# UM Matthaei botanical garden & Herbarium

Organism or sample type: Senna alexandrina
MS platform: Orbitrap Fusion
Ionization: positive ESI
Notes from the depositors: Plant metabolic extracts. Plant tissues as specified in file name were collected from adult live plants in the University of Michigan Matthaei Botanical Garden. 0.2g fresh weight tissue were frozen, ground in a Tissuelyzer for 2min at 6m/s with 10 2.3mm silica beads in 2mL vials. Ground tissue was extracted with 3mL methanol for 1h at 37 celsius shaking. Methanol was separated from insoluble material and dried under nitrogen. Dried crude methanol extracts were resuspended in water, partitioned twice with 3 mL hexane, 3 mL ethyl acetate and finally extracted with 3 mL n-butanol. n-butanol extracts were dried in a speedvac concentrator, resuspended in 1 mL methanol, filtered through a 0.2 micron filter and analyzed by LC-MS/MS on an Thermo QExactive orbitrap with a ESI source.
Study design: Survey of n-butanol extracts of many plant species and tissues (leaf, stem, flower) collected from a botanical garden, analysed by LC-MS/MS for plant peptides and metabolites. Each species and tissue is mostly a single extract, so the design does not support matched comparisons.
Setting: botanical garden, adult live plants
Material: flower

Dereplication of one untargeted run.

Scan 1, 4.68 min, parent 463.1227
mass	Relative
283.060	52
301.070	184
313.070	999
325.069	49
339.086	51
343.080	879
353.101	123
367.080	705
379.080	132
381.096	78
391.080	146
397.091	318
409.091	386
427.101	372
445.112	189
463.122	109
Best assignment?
The ion is C22H23O11+. Likely class: Flavonoids. (p = 1.00).
Fragment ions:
- m/z 463.122 C22H23O11+ precursor
- m/z 445.112 C22H21O10+ loss of H2O
- m/z 427.101 C22H19O9+ loss of 2 H2O
- m/z 409.091 C22H17O8+ loss of 3 H2O
- m/z 397.091 C21H17O8+ loss of CH6O3
- m/z 391.080 C22H15O7+ loss of H8O4
- m/z 381.096 C21H17O7+ loss of CH6O4
- m/z 379.080 C21H15O7+ loss of CH8O4
- m/z 367.080 C20H15O7+ loss of C2H8O4
- m/z 353.101 C20H17O6+ loss of C2H6O5
- m/z 343.080 C18H15O7+ loss of C4H8O4
- m/z 339.086 C19H15O6+ loss of C3H8O5
- m/z 325.069 C18H13O6+ loss of C4H10O5
- m/z 313.070 C17H13O6+ loss of C5H10O5
- m/z 301.070 C16H13O6+ loss of C6H10O5
- m/z 283.060 C16H11O5+ loss of C6H12O6

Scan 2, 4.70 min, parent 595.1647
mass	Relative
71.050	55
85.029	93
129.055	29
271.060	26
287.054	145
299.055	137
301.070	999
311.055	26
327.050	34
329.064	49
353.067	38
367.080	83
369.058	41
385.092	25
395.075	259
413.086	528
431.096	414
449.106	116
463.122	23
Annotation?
The ion is C27H31O15+. Likely class: Flavonoids. (p = 1.00).
Fragment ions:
- m/z 449.106 C21H21O11+ loss of C6H10O4
- m/z 431.096 C21H19O10+ loss of C6H12O5
- m/z 413.086 C21H17O9+ loss of C6H14O6
- m/z 367.080 C20H15O7+
- m/z 301.070 C16H13O6+
- m/z 299.055 C16H11O6+
- m/z 287.054 C15H11O6+
- m/z 85.029 C4H5O2+
- m/z 71.050 C4H7O+

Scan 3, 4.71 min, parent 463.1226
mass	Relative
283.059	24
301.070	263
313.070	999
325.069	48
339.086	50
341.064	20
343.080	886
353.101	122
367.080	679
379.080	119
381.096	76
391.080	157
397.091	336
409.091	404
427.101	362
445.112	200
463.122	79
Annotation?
The ion is C22H23O11+. Likely class: Flavonoids. (p = 1.00).
Fragment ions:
- m/z 463.122 C22H23O11+ precursor
- m/z 445.112 C22H21O10+ loss of H2O
- m/z 427.101 C22H19O9+ loss of 2 H2O
- m/z 409.091 C22H17O8+ loss of 3 H2O
- m/z 397.091 C21H17O8+ loss of CH6O3
- m/z 391.080 C22H15O7+ loss of H8O4
- m/z 381.096 C21H17O7+ loss of CH6O4
- m/z 379.080 C21H15O7+ loss of CH8O4
- m/z 367.080 C20H15O7+ loss of C2H8O4
- m/z 353.101 C20H17O6+ loss of C2H6O5
- m/z 343.080 C18H15O7+ loss of C4H8O4
- m/z 339.086 C19H15O6+ loss of C3H8O5
- m/z 325.069 C18H13O6+ loss of C4H10O5
- m/z 313.070 C17H13O6+ loss of C5H10O5
- m/z 301.070 C16H13O6+ loss of C6H10O5

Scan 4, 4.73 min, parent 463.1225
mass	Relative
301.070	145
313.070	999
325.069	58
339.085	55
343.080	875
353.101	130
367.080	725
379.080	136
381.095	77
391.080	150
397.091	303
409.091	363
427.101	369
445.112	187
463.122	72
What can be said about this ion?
The ion is C22H23O11+. (p = 1.00).
Fragment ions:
- m/z 463.122 C22H23O11+ precursor
- m/z 445.112 C22H21O10+ loss of H2O
- m/z 427.101 C22H19O9+ loss of 2 H2O
- m/z 409.091 C22H17O8+ loss of 3 H2O
- m/z 397.091 C21H17O8+ loss of CH6O3
- m/z 391.080 C22H15O7+ loss of H8O4
- m/z 381.095 C21H17O7+ loss of CH6O4
- m/z 379.080 C21H15O7+ loss of CH8O4
- m/z 367.080 C20H15O7+ loss of C2H8O4
- m/z 353.101 C20H17O6+ loss of C2H6O5
- m/z 343.080 C18H15O7+ loss of C4H8O4
- m/z 339.085 C19H15O6+ loss of C3H8O5
- m/z 325.069 C18H13O6+ loss of C4H10O5
- m/z 313.070 C17H13O6+ loss of C5H10O5
- m/z 301.070 C16H13O6+ loss of C6H10O5

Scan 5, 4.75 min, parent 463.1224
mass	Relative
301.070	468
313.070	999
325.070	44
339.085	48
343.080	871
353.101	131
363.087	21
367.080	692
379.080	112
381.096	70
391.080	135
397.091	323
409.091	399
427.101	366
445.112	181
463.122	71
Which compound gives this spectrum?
The ion is C22H23O11+. Likely class: Flavonoids. (p = 1.00).
Fragment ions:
- m/z 463.122 C22H23O11+ precursor
- m/z 445.112 C22H21O10+ loss of H2O
- m/z 427.101 C22H19O9+ loss of 2 H2O
- m/z 409.091 C22H17O8+ loss of 3 H2O
- m/z 397.091 C21H17O8+ loss of CH6O3
- m/z 391.080 C22H15O7+ loss of H8O4
- m/z 381.096 C21H17O7+ loss of CH6O4
- m/z 379.080 C21H15O7+ loss of CH8O4
- m/z 367.080 C20H15O7+ loss of C2H8O4
- m/z 353.101 C20H17O6+ loss of C2H6O5
- m/z 343.080 C18H15O7+ loss of C4H8O4
- m/z 339.085 C19H15O6+ loss of C3H8O5
- m/z 325.070 C18H13O6+ loss of C4H10O5
- m/z 313.070 C17H13O6+ loss of C5H10O5
- m/z 301.070 C16H13O6+ loss of C6H10O5

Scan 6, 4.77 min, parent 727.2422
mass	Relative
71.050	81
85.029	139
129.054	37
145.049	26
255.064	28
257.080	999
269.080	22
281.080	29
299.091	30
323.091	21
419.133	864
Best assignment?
Ion C33H43O18+, likely [M+H]+ of C33H42O18; structure open. (p = 0.99).
Fragment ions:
- m/z 419.133 C21H23O9+
- m/z 257.080 C15H13O4+
- m/z 85.029 C4H5O2+
- m/z 71.050 C4H7O+

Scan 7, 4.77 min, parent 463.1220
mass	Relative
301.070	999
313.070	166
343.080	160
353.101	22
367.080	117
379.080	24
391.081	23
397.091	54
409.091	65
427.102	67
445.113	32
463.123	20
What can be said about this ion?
The ion is C22H23O11+. (p = 1.00).
Fragment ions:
- m/z 463.123 C22H23O11+ precursor
- m/z 427.102 C22H19O9+ loss of 2 H2O
- m/z 409.091 C22H17O8+ loss of 3 H2O
- m/z 397.091 C21H17O8+ loss of CH6O3
- m/z 367.080 C20H15O7+ loss of C2H8O4
- m/z 343.080 C18H15O7+ loss of C4H8O4
- m/z 313.070 C17H13O6+ loss of C5H10O5
- m/z 301.070 C16H13O6+ loss of C6H10O5

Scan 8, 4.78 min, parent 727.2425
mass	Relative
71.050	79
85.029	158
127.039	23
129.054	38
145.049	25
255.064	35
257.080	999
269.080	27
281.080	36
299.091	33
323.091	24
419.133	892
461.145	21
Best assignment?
Ion C33H43O18+, likely [M+H]+ of C33H42O18; structure open. (p = 0.99).
Fragment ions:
- m/z 419.133 C21H23O9+
- m/z 257.080 C15H13O4+
- m/z 85.029 C4H5O2+
- m/z 71.050 C4H7O+

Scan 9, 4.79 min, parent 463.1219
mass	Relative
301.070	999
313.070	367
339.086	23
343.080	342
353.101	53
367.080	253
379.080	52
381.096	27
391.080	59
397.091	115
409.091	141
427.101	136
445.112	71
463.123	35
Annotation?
The ion is C22H23O11+. (p = 1.00).
Fragment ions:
- m/z 463.123 C22H23O11+ precursor
- m/z 445.112 C22H21O10+ loss of H2O
- m/z 427.101 C22H19O9+ loss of 2 H2O
- m/z 409.091 C22H17O8+ loss of 3 H2O
- m/z 397.091 C21H17O8+ loss of CH6O3
- m/z 391.080 C22H15O7+ loss of H8O4
- m/z 379.080 C21H15O7+ loss of CH8O4
- m/z 367.080 C20H15O7+ loss of C2H8O4
- m/z 353.101 C20H17O6+ loss of C2H6O5
- m/z 343.080 C18H15O7+ loss of C4H8O4
- m/z 313.070 C17H13O6+ loss of C5H10O5
- m/z 301.070 C16H13O6+ loss of C6H10O5

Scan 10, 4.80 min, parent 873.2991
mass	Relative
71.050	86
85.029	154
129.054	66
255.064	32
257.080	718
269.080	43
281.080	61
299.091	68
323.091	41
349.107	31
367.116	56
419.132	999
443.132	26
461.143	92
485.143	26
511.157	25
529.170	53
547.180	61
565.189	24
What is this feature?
Ion C39H53O22+, likely [M+H]+ of C39H52O22; structure open. Likely class: Flavonoids. (p = 0.99).
Fragment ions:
- m/z 547.180 C27H31O12+
- m/z 529.170 C27H29O11+
- m/z 461.143 C23H25O10+
- m/z 419.132 C21H23O9+
- m/z 367.116 C21H19O6+
- m/z 323.091 C19H15O5+
- m/z 299.091 C17H15O5+
- m/z 281.080 C17H13O4+
- m/z 269.080 C16H13O4+
- m/z 257.080 C15H13O4+
- m/z 129.054 C6H9O3+
- m/z 85.029 C4H5O2+
- m/z 71.050 C4H7O+

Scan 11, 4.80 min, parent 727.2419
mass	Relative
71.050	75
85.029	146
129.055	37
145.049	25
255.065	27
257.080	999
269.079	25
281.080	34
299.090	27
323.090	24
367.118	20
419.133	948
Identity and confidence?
Ion C33H43O18+, likely [M+H]+ of C33H42O18; structure open. (p = 0.99).
Fragment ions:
- m/z 419.133 C21H23O9+
- m/z 257.080 C15H13O4+
- m/z 85.029 C4H5O2+
- m/z 71.050 C4H7O+

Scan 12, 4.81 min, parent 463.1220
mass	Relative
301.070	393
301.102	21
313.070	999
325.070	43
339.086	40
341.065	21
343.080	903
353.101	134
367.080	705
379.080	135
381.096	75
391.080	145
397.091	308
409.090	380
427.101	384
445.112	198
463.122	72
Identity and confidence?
The ion is C22H23O11+. Likely class: Flavonoids. (p = 1.00).
Fragment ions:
- m/z 463.122 C22H23O11+ precursor
- m/z 445.112 C22H21O10+ loss of H2O
- m/z 427.101 C22H19O9+ loss of 2 H2O
- m/z 409.090 C22H17O8+ loss of 3 H2O
- m/z 397.091 C21H17O8+ loss of CH6O3
- m/z 391.080 C22H15O7+ loss of H8O4
- m/z 381.096 C21H17O7+ loss of CH6O4
- m/z 379.080 C21H15O7+ loss of CH8O4
- m/z 367.080 C20H15O7+ loss of C2H8O4
- m/z 353.101 C20H17O6+ loss of C2H6O5
- m/z 343.080 C18H15O7+ loss of C4H8O4
- m/z 325.070 C18H13O6+ loss of C4H10O5
- m/z 313.070 C17H13O6+ loss of C5H10O5
- m/z 301.070 C16H13O6+ loss of C6H10O5

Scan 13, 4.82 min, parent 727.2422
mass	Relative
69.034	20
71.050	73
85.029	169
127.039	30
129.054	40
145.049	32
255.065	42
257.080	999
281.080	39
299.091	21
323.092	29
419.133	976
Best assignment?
Ion C33H43O18+, likely [M+H]+ of C33H42O18; structure open. (p = 0.99).
Fragment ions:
- m/z 419.133 C21H23O9+
- m/z 257.080 C15H13O4+
- m/z 255.065 C15H11O4+
- m/z 85.029 C4H5O2+
- m/z 71.050 C4H7O+

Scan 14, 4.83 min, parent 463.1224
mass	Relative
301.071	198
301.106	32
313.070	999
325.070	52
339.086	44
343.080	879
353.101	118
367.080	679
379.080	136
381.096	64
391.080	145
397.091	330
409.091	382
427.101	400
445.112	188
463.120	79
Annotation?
The ion is C22H23O11+. Likely class: Flavonoids. (p = 1.00).
Fragment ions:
- m/z 463.120 C22H23O11+ precursor
- m/z 445.112 C22H21O10+ loss of H2O
- m/z 427.101 C22H19O9+ loss of 2 H2O
- m/z 409.091 C22H17O8+ loss of 3 H2O
- m/z 397.091 C21H17O8+ loss of CH6O3
- m/z 391.080 C22H15O7+ loss of H8O4
- m/z 381.096 C21H17O7+ loss of CH6O4
- m/z 379.080 C21H15O7+ loss of CH8O4
- m/z 367.080 C20H15O7+ loss of C2H8O4
- m/z 353.101 C20H17O6+ loss of C2H6O5
- m/z 343.080 C18H15O7+ loss of C4H8O4
- m/z 339.086 C19H15O6+ loss of C3H8O5
- m/z 325.070 C18H13O6+ loss of C4H10O5
- m/z 313.070 C17H13O6+ loss of C5H10O5
- m/z 301.071 C16H13O6+ loss of C6H10O5

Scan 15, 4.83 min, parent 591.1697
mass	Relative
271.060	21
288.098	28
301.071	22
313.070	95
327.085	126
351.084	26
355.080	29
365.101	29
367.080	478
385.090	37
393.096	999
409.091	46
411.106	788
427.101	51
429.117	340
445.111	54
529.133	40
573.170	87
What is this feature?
The ion is C28H31O14+. Likely class: Flavonoids. (p = 1.00).
Fragment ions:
- m/z 429.117 C22H21O9+ loss of C6H10O5
- m/z 427.101 C22H19O9+ loss of C6H12O5
- m/z 411.106 C22H19O8+ loss of C6H12O6
- m/z 409.091 C22H17O8+ loss of C6H14O6
- m/z 393.096 C22H17O7+ loss of C6H14O7
- m/z 367.080 C20H15O7+
- m/z 327.085 C18H15O6+
- m/z 313.070 C17H13O6+

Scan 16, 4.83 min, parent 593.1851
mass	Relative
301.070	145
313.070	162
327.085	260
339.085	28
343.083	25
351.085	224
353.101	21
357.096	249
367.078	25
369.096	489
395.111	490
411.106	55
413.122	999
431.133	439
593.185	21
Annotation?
The ion is C28H33O14+. Likely class: Flavonoids. (p = 1.00).
Fragment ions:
- m/z 593.185 C28H33O14+ precursor
- m/z 431.133 C22H23O9+ loss of C6H10O5
- m/z 413.122 C22H21O8+ loss of C6H12O6
- m/z 411.106 C22H19O8+ loss of C6H14O6
- m/z 395.111 C22H19O7+ loss of C6H14O7
- m/z 369.096 C20H17O7+
- m/z 357.096 C19H17O7+
- m/z 351.085 C20H15O6+
- m/z 327.085 C18H15O6+
- m/z 313.070 C17H13O6+
- m/z 301.070 C16H13O6+

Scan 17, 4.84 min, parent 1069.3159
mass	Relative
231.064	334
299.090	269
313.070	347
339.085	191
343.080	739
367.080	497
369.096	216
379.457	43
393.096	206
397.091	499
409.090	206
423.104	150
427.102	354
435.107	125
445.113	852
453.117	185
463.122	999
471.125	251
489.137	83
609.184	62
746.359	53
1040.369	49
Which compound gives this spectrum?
No annotation.

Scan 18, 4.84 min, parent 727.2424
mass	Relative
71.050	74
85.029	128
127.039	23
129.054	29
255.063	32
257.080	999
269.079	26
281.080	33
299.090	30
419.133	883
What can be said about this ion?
Ion C33H43O18+, likely [M+H]+ of C33H42O18; structure open. (p = 0.99).
Fragment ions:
- m/z 419.133 C21H23O9+
- m/z 257.080 C15H13O4+
- m/z 85.029 C4H5O2+
- m/z 71.050 C4H7O+

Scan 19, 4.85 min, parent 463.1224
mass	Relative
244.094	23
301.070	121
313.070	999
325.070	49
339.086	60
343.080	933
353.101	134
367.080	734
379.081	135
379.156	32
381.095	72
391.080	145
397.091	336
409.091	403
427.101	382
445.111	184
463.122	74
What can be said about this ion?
The ion is C22H23O11+. Likely class: Flavonoids. (p = 1.00).
Fragment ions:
- m/z 463.122 C22H23O11+ precursor
- m/z 445.111 C22H21O10+ loss of H2O
- m/z 427.101 C22H19O9+ loss of 2 H2O
- m/z 409.091 C22H17O8+ loss of 3 H2O
- m/z 397.091 C21H17O8+ loss of CH6O3
- m/z 391.080 C22H15O7+ loss of H8O4
- m/z 381.095 C21H17O7+ loss of CH6O4
- m/z 379.081 C21H15O7+ loss of CH8O4
- m/z 367.080 C20H15O7+ loss of C2H8O4
- m/z 353.101 C20H17O6+ loss of C2H6O5
- m/z 343.080 C18H15O7+ loss of C4H8O4
- m/z 339.086 C19H15O6+ loss of C3H8O5
- m/z 325.070 C18H13O6+ loss of C4H10O5
- m/z 313.070 C17H13O6+ loss of C5H10O5
- m/z 301.070 C16H13O6+ loss of C6H10O5

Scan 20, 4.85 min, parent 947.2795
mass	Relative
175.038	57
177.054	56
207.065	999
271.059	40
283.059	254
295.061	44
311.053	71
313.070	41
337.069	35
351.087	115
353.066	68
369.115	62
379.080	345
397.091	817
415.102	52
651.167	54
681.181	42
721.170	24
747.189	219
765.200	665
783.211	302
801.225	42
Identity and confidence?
Ion C44H51O23+, likely [M+H]+ of C44H50O23; structure open. Likely class: Flavonoids. (p = 0.96).
Fragment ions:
- m/z 801.225 C38H41O19+ loss of C6H10O4
- m/z 783.211 C38H39O18+ loss of C6H12O5
- m/z 765.200 C38H37O17+ loss of C6H14O6
- m/z 681.181 C34H33O15+
- m/z 415.102 C21H19O9+
- m/z 397.091 C21H17O8+
- m/z 379.080 C21H15O7+
- m/z 353.066 C19H13O7+
- m/z 351.087 C20H15O6+
- m/z 313.070 C17H13O6+
- m/z 295.061 C17H11O5+
- m/z 283.059 C16H11O5+
- m/z 271.059 C15H11O5+
- m/z 207.065 C11H11O4+
- m/z 177.054 C10H9O3+
- m/z 175.038 C10H7O3+
